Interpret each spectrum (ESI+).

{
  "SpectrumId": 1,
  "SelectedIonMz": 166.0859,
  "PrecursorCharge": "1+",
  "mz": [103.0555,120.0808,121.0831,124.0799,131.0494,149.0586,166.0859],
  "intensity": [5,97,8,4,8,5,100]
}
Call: Level 2: Phenylalanine | C9H11NO2 | [M+H]+ | c1ccc(CC(N)C(=O)O)cc1. Belongs to Organic acids and derivatives > Carboxylic acids and derivatives. It comes off at 55 s.
Annotated peaks: 166.0859: C9H12NO2+ precursor | 149.0586: C9H9O2+ (NH3 lost) | 131.0494: C9H7O+ (H2O + NH3 lost) | 120.0808: C8H10N+ (CH2O2 lost)

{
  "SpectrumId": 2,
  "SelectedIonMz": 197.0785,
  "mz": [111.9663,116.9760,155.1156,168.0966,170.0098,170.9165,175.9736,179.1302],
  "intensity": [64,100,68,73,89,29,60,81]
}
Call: No annotation. It comes off at 148 s.

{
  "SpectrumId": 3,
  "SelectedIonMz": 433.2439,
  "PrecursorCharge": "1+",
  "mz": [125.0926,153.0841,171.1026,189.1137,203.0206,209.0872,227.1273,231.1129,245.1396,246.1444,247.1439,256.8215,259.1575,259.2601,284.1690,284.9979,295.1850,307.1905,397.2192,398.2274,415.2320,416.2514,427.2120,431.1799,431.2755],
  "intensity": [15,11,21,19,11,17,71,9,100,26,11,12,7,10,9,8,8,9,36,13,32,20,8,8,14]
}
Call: Tentative composition C21H37O9+. It comes off at 265 s.
Annotated peaks: 415.2320: C21H35O8+ (H2O lost) | 398.2274: C21H34O7+• | 397.2192: C21H33O7+ (2 H2O lost) | 307.1905: C18H27O4+ | 245.1396: C12H21O5+ | 227.1273: C12H19O4+ | 171.1026: C9H15O3+

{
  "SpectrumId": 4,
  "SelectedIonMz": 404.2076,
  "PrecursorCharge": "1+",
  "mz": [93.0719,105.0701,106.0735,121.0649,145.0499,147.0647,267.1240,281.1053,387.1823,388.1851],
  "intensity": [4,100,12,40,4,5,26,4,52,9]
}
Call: C22H30NO6+; most likely C22H26O6 as [M+NH4]+. No structure assigned. Estimated probability 0.96. It comes off at 290 s.
Annotated peaks: 387.1823: C22H27O6+ (NH3 lost) | 267.1240: C14H19O5+ | 147.0647: C6H11O4+ | 145.0499: C6H9O4+ | 121.0649: C8H9O+ | 105.0701: C8H9+
Candidates for C22H26O6 [M+NH4]+, with the chance of each: 47% Cc1ccc(C2OC3COC(c4ccc(C)cc4)OC3C(C(O)CO)O2)cc1 | 6% Cc1cccc(C2OC3COC(c4cccc(C)c4)OC3C(C(O)CO)O2)c1 | 5% Cc1ccccc1C1OC2COC(c3ccccc3C)OC2C(C(O)CO)O1 | 4% Cc1ccc(C2OCC(C3OC(c4ccc(C)cc4)OC3C(O)CO)O2)cc1 | 38% other

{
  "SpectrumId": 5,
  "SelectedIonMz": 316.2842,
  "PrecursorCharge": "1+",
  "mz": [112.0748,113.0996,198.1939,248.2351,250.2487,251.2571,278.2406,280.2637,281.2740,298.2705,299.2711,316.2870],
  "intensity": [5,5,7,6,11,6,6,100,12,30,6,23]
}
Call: The ion is C18H38NO3+. Estimated probability 0.96. It comes off at 297 s.
Annotated peaks: 316.2870: C18H38NO3+ precursor | 280.2637: C18H34NO+ (2 H2O lost) | 248.2351: C17H30N+ (CH8O3 lost) | 112.0748: C6H10NO+
Candidates for C18H37NO3 [M+H]+, with the chance of each: 13% Prosopine, CC(O)CCCCCCCCCCC1CCC(O)C(CO)N1 | 87% other

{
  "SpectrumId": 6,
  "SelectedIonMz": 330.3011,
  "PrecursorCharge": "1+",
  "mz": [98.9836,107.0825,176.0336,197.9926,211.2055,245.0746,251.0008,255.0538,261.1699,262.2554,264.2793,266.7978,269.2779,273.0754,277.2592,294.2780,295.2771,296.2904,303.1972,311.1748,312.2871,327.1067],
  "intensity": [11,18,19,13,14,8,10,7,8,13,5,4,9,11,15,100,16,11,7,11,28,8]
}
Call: The ion is C19H40NO3+. Estimated probability 0.91. It comes off at 309 s.
Annotated peaks: 312.2871: C19H38NO2+ (H2O lost) | 294.2780: C19H36NO+ (2 H2O lost) | 211.2055: C14H27O+
Candidates for C19H39NO3 [M+H]+, with the chance of each: 13% Penaresidin A, CCC(C)C(O)CCCCCCCCCCC1NC(CO)C1O | 7% Penaresidin B, CC(C)CC(O)CCCCCCCCCCC1NC(CO)C1O | 3% CCCCCCCCCCCCCCC(O)CC(=O)NCCO (in silico) | 77% other

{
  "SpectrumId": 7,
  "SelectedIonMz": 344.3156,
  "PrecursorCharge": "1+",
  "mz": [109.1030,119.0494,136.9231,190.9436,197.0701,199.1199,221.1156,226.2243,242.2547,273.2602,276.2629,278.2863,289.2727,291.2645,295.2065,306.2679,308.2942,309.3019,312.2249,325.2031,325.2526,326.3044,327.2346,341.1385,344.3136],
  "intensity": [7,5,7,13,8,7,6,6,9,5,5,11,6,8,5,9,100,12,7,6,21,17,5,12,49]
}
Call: The ion is C20H42NO3+. Estimated probability 1.00. It comes off at 325 s.
Annotated peaks: 344.3136: C20H42NO3+ precursor | 326.3044: C20H40NO2+ (H2O lost) | 308.2942: C20H38NO+ (2 H2O lost) | 289.2727: C17H37O3+ (C3H5N lost)

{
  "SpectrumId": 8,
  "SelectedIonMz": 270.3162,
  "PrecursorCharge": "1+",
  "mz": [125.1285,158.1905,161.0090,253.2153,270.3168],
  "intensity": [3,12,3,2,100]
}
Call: The ion is C18H40N+. Class: Organonitrogen compounds. Estimated probability 0.96. It comes off at 329 s.
Annotated peaks: 270.3168: C18H40N+ precursor | 158.1905: C10H24N+

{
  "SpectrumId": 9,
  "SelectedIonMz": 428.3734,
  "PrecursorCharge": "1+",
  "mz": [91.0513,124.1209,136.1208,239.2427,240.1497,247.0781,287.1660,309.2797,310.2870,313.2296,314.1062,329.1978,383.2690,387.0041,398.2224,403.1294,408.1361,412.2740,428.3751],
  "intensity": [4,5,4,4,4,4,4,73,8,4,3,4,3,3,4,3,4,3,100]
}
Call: The ion is C25H50NO4+. Estimated probability 0.96. It comes off at 368 s.
Annotated peaks: 428.3751: C25H50NO4+ precursor | 309.2797: C20H37O2+

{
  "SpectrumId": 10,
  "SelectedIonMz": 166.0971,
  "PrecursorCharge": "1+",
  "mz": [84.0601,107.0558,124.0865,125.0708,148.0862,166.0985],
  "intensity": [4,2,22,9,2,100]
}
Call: The ion is C8H12N3O+. Estimated probability 0.94. It comes off at 536 s.
Annotated peaks: 166.0985: C8H12N3O+ precursor | 148.0862: C8H10N3+ (H2O lost) | 125.0708: C6H9N2O+ (C2H3N lost) | 124.0865: C6H10N3+ (C2H2O lost)

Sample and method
Sample origin: Homo sapiens
Acquired on: maXis
Preparation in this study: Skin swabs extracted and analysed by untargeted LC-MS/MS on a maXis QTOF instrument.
Material: skin swab
Clinical group: healthy
Project: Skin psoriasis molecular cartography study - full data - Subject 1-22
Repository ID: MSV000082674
